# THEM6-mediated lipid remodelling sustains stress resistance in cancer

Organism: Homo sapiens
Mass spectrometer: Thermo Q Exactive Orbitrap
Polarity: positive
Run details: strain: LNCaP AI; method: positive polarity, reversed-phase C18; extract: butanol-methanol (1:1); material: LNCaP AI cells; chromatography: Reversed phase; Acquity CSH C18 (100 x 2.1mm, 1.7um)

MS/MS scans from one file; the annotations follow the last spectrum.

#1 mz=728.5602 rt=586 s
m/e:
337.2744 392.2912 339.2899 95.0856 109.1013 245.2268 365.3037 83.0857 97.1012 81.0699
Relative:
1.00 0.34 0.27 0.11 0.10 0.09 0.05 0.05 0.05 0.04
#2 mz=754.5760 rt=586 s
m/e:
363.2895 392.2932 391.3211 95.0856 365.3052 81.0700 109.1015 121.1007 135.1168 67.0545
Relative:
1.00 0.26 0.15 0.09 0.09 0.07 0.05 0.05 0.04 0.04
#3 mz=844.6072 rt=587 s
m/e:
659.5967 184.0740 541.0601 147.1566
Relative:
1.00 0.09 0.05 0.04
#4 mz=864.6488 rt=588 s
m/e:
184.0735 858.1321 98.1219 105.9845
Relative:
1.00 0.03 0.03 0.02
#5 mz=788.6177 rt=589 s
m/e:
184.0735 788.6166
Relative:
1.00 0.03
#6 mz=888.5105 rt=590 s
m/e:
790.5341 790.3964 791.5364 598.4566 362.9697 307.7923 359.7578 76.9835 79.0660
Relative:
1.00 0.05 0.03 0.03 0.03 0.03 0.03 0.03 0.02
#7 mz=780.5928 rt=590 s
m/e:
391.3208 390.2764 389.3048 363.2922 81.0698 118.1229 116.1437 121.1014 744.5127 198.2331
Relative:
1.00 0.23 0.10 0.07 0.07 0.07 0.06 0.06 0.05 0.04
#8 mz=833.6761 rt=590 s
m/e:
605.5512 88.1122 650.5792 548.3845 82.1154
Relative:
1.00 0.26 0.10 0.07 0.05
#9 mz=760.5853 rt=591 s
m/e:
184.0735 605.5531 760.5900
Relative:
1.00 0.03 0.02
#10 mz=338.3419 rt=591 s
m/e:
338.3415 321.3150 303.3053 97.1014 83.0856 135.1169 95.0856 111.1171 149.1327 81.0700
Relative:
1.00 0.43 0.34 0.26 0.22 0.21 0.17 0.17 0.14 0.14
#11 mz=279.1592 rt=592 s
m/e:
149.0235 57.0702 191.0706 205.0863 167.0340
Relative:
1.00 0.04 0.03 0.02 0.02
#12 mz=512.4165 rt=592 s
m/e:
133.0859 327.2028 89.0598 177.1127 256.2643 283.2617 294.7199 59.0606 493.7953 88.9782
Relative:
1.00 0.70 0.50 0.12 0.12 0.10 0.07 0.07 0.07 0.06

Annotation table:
1 (728.5602): The ion is C41H79NO7P+. Likely class: Glycerophospholipids.
Peak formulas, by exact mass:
- 392.2912 C20H43NO4P+
- 365.3037 C23H41O3+
- 339.2899 C21H39O3+
- 337.2744 C21H37O3+
- 245.2268 C18H29+
- 109.1013 C8H13+
- 97.1012 C7H13+
- 95.0856 C7H11+
- 83.0857 C6H11+
- 81.0699 C6H9+
2 (754.5760): The ion is C43H81NO7P+. Likely class: Glycerophospholipids. Estimated probability 1.00.
Peak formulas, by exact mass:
- 392.2932 C20H43NO4P+
- 391.3211 C25H43O3+
- 365.3052 C23H41O3+
- 363.2895 C23H39O3+
- 135.1168 C10H15+
- 121.1007 C9H13+
- 109.1015 C8H13+
- 95.0856 C7H11+
- 81.0700 C6H9+
- 67.0545 C5H7+
3 (844.6072): The ion is C46H87NO10P+. Likely class: Glycerophospholipids. Estimated probability 0.97.
Peak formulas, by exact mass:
- 659.5967 C43H79O4+
- 184.0740 C5H15NO4P+
4 (864.6488): Likely formula C50H90NO8P ([M+H]+, ion C50H91NO8P+). Likely class: Glycerophospholipids.
Peak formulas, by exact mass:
- 184.0735 C5H15NO4P+
5 (788.6177): [M+H]+ of PC 36:1, C44H86NO8P.
Peak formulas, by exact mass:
- 788.6166 C44H87NO8P+ (precursor)
- 184.0735 C5H15NO4P+
6 (888.5105): Unassigned.
7 (780.5928): The ion is C45H83NO7P+. Likely class: Glycerophospholipids.
Peak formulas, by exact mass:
- 391.3208 C25H43O3+
- 390.2764 C20H41NO4P+
- 389.3048 C25H41O3+
- 121.1014 C9H13+
- 118.1229 C6H16NO+
- 116.1437 C7H18N+
- 81.0698 C6H9+
8 (833.6761): Unassigned.
9 (760.5853): Likely formula C42H82NO8P ([M+H]+, ion C42H83NO8P+). Likely class: Glycerophospholipids. Estimated probability 0.95.
Peak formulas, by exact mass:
- 760.5900 C42H83NO8P+ (precursor)
- 184.0735 C5H15NO4P+
10 (338.3419): [M+H]+ of FA 22:1 amide, C22H43NO; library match, given at the level the spectrum supports. Double-bond position and branching are not determined. Compound class: fatty acid amide.
Peak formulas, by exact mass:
- 338.3415 C22H44NO+ (precursor)
- 321.3150 C22H41O+ (NH3 lost)
- 303.3053 C22H39+ (H2O + NH3 lost)
- 149.1327 C11H17+
- 135.1169 C10H15+
- 111.1171 C8H15+
- 97.1014 C7H13+
- 95.0856 C7H11+
- 83.0856 C6H11+
- 81.0700 C6H9+
11 (279.1592): Likely formula C16H22O4 ([M+H]+, ion C16H23O4+). Likely class: Benzene and substituted derivatives. Estimated probability 0.84.
Peak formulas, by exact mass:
- 149.0235 C8H5O3+
Structure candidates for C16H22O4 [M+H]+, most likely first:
- Dibutyl phthalate, CCCCOC(=O)c1ccccc1C(=O)OCCCC, p=0.48
- Octyl hydrogen phthalate, CCCCCCCCOC(=O)c1ccccc1C(=O)O, p=0.11
- Diisobutyl phthalate, CC(C)COC(=O)c1ccccc1C(=O)OCC(C)C, p=0.06
- not listed, p=0.35
12 (512.4165): Likely formula C26H54O8 ([M+NH4]+, ion C26H58NO8+). Likely class: Organooxygen compounds.
Peak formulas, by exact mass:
- 327.2028 C14H31O8+
- 256.2643 C16H34NO+
- 177.1127 C8H17O4+
- 133.0859 C6H13O3+
- 89.0598 C4H9O2+
Structure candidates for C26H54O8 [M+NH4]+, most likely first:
- Dodecylheptaglycol, CCCCCCCCCCCCOCCOCCOCCOCCOCCOCCOCCO, p=0.30
- CCCCCCCCCCC(C)OCCOCCOCCOCCOCCOCCOCCO (in silico), p=0.05
- not listed, p=0.65
